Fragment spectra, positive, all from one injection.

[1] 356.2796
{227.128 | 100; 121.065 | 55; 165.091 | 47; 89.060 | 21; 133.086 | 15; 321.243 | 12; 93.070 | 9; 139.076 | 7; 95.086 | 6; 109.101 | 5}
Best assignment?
Likely formula C20H34O4 ([M+NH4]+, ion C20H38NO4+). Likely class: Benzene and substituted derivatives. RT 10.5 min.
Possible structures for C20H34O4 [M+NH4]+ (probability): 0.49 CC(C)(C)CC(C)(C)c1ccc(OCCOCCOCCO)cc1; 0.51 other

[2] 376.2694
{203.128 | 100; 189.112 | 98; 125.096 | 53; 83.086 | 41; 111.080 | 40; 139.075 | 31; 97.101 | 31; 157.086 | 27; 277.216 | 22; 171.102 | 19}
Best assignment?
The ion is C19H38NO6+. RT 10.6 min.

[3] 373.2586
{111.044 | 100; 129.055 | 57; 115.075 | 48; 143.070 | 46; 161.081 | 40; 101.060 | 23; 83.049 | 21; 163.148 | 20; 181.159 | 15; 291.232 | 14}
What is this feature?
Likely formula C20H36O6 ([M+H]+, ion C20H37O6+). RT 10.9 min.

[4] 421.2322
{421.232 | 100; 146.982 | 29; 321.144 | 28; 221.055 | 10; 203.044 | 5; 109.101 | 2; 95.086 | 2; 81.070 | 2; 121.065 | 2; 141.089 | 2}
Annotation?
Likely formula C18H39O7P ([M+Na]+, ion C18H39NaO7P+). RT 10.5 min.
Possible structures for C18H39O7P [M+Na]+ (probability): 0.16 Tri(butoxyethyl)phosphate, CCCCOCCOP(=O)(OCCOCCCC)OCCOCCCC; 0.84 other

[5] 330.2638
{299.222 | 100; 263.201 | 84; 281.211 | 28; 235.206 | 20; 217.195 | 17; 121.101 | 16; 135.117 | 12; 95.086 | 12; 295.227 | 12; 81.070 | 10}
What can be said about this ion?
The ion is C18H36NO4+. RT 10.8 min.

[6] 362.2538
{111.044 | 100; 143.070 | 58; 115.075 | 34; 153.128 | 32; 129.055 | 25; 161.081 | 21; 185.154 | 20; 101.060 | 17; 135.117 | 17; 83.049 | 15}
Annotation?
The ion is C18H36NO6+. RT 10.5 min.

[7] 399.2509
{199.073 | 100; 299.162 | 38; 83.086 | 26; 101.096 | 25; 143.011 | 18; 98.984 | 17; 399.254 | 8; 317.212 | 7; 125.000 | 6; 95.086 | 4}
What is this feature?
C18H39O7P, [M+H]+: Tri(butoxyethyl)phosphate or an isomer (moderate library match). CCCCOCCOP(=O)(OCCOCCCC)OCCOCCCC. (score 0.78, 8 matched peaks). RT 10.6 min.

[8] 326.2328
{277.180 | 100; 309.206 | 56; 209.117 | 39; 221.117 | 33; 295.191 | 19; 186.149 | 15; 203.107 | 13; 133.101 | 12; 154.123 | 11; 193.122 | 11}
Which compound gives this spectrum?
The ion is C18H32NO4+. RT 10.6 min.

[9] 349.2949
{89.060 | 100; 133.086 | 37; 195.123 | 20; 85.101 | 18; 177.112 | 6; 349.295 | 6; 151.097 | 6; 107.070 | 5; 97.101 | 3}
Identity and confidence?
The ion is C19H41O5+. RT 10.7 min.

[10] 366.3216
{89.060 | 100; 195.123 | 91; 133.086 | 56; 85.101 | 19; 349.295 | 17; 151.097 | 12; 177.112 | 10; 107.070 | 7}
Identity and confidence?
Likely formula C19H40O5 ([M+NH4]+, ion C19H44NO5+). RT 10.7 min.
Possible structures for C19H40O5 [M+NH4]+ (probability): 0.49 2-[2-[2-(2-undecoxyethoxy)ethoxy]ethoxy]ethanol, CCCCCCCCCCCOCCOCCOCCOCCO; 0.51 other

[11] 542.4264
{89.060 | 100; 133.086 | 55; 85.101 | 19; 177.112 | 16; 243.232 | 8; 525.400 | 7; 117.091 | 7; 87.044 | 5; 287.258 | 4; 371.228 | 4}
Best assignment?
Level 3: related to the [M+NH4]+ ion of Polidocanol, CCCCCCCCCCCCOCCOCCOCCOCCOCCOCCOCCOCCOCCO, with -C3H6O (-58.0419 Da). So [M+NH4]+ of C27H56O9. Treat the relationship as a lead only. RT 10.7 min.

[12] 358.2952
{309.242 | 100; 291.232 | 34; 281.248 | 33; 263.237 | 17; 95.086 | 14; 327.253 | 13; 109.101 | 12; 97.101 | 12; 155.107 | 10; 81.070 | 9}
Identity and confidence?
The ion is C20H40NO4+. RT 10.8 min.

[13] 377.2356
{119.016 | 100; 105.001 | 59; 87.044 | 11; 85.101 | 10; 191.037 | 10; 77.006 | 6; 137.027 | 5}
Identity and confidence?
Likely formula C19H36O5S ([M+H]+, ion C19H37O5S+). RT 10.9 min.

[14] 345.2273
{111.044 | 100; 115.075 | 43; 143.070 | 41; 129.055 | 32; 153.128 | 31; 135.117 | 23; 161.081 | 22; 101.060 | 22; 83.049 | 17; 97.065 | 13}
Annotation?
Likely formula C18H32O6 ([M+H]+, ion C18H33O6+). RT 10.5 min.

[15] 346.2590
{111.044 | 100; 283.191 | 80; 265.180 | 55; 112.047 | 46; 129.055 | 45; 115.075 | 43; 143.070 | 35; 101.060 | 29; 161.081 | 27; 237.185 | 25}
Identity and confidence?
Likely formula C18H32O5 ([M+NH4]+, ion C18H36NO5+). RT 10.5 min.

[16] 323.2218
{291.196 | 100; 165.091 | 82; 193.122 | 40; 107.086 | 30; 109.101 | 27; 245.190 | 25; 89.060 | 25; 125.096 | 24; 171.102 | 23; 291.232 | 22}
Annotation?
The ion is C19H31O4+. RT 10.8 min.

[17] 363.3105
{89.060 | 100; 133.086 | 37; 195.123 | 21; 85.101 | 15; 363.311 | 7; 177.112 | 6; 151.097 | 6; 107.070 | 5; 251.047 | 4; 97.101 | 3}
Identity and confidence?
The ion is C20H43O5+. RT 11.0 min.

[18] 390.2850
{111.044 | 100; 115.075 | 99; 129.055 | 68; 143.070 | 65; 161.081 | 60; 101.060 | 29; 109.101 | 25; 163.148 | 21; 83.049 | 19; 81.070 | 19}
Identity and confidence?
Likely formula C20H36O6 ([M+NH4]+, ion C20H40NO6+). RT 10.9 min.

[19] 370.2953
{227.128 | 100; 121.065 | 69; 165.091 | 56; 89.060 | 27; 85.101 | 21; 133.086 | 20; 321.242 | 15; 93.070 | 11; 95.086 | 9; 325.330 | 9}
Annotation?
Likely formula C21H36O4 ([M+NH4]+, ion C21H40NO4+). Likely class: Phenol ethers. RT 10.8 min.
Possible structures for C21H36O4 [M+NH4]+ (probability): 0.29 CCCCCCC(C)(C)c1ccc(OCCOCCOCCO)cc1; 0.71 other

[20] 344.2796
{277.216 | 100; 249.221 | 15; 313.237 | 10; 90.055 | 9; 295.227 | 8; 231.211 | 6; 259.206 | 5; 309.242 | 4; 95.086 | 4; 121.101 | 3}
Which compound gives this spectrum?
The ion is C19H38NO4+. RT 10.8 min.

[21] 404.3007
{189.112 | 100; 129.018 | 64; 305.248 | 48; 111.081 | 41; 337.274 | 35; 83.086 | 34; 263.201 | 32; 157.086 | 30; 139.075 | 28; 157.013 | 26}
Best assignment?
Likely formula C21H38O6 ([M+NH4]+, ion C21H42NO6+). RT 11.0 min.

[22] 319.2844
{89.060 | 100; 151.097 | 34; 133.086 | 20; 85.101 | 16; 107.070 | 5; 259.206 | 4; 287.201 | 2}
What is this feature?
Formula C18H38O4, ion [M+H]+. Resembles Triethylene Glycol Monododecyl Ether (CCCCCCCCCCCCOCCOCCOCCO) but not peak for peak; possibly an isomer. Chain, branch and double-bond positions are not determined. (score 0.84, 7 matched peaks). RT 11.0 min.

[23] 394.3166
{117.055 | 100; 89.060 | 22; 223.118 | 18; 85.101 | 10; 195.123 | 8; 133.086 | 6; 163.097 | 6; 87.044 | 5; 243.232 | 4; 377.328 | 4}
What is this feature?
Likely formula C20H40O6 ([M+NH4]+, ion C20H44NO6+). RT 11.1 min.
Possible structures for C20H40O6 [M+NH4]+ (probability): 0.12 CCCCCCCCCCCOCCOCCOCCOCC(=O)OC (in silico); 0.88 other

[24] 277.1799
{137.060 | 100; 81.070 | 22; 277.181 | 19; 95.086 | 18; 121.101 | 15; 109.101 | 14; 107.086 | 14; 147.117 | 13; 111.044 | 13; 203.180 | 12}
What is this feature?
The ion is C17H25O3+. RT 10.7 min.

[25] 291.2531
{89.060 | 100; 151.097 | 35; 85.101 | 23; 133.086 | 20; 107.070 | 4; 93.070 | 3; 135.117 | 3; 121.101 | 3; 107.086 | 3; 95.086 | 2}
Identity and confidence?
Likely formula C16H34O4 ([M+H]+, ion C16H35O4+). Likely class: Organooxygen compounds. RT 10.5 min.
Possible structures for C16H34O4 [M+H]+ (probability): 0.30 2-[2-(2-decoxyethoxy)ethoxy]ethanol, CCCCCCCCCCOCCOCCOCCO; 0.16 2-[2-[2-(8-methylnonoxy)ethoxy]ethoxy]ethanol, CC(C)CCCCCCCOCCOCCOCCO; 0.06 2-[2-[2-(7-methylnonoxy)ethoxy]ethoxy]ethanol, CCC(C)CCCCCCOCCOCCOCCO; 0.06 2-[2-[2-(3-methylnonoxy)ethoxy]ethoxy]ethanol, CCCCCCC(C)CCOCCOCCOCCO; 0.42 other

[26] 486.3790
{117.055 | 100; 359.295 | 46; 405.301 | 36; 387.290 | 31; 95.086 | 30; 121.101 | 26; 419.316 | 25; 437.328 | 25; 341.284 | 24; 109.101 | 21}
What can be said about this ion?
Best ion formula, uncertain: C27H52NO6+. RT 11.0 min.

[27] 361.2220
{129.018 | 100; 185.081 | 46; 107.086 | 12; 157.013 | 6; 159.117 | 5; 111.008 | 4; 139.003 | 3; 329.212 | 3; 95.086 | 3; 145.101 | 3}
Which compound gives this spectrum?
[M+H]+ of C18H32O7: Tributyl citrate, CCCCOC(=O)CC(O)(CC(=O)OCCCC)C(=O)OCCCC, or an isomer much like it. RT 10.9 min.
Possible structures for C18H32O7 [M+H]+ (probability): 0.29 Tributyl citrate, CCCCOC(=O)CC(O)(CC(=O)OCCCC)C(=O)OCCCC; 0.04 tris(2-methylpropyl) 2-hydroxypropane-1,2,3-tricarboxylate, CC(C)COC(=O)CC(O)(CC(=O)OCC(C)C)C(=O)OCC(C)C; 0.67 other

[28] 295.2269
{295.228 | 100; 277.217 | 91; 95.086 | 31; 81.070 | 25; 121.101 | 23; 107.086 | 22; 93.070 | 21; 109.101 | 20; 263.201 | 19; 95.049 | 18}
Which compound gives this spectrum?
The ion is C18H31O3+. RT 10.7 min.

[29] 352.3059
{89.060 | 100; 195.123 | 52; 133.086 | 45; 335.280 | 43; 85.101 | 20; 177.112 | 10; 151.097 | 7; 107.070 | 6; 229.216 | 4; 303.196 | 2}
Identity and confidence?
Likely formula C18H38O5 ([M+NH4]+, ion C18H42NO5+). RT 10.5 min.
Possible structures for C18H38O5 [M+NH4]+ (probability): 0.37 2-[2-[2-(2-decoxyethoxy)ethoxy]ethoxy]ethanol, CCCCCCCCCCOCCOCCOCCOCCO; 0.05 2-[2-[2-[2-(8-methylnonoxy)ethoxy]ethoxy]ethoxy]ethanol, CC(C)CCCCCCCOCCOCCOCCOCCO; 0.58 other

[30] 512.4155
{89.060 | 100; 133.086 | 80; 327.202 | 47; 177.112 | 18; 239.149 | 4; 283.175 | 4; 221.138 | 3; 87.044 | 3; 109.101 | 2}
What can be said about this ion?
Likely formula C26H54O8 ([M+NH4]+, ion C26H58NO8+). RT 10.9 min.
Possible structures for C26H54O8 [M+NH4]+ (probability): 0.30 Dodecylheptaglycol, CCCCCCCCCCCCOCCOCCOCCOCCOCCOCCOCCO; 0.05 CCCCCCCCCCC(C)OCCOCCOCCOCCOCCOCCOCCO (in silico); 0.65 other

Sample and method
Acquired on: Q Exactive
Material: DOM standard
Run type: standard
Dataset: Moorea2021 Diel PearlJam Recharge
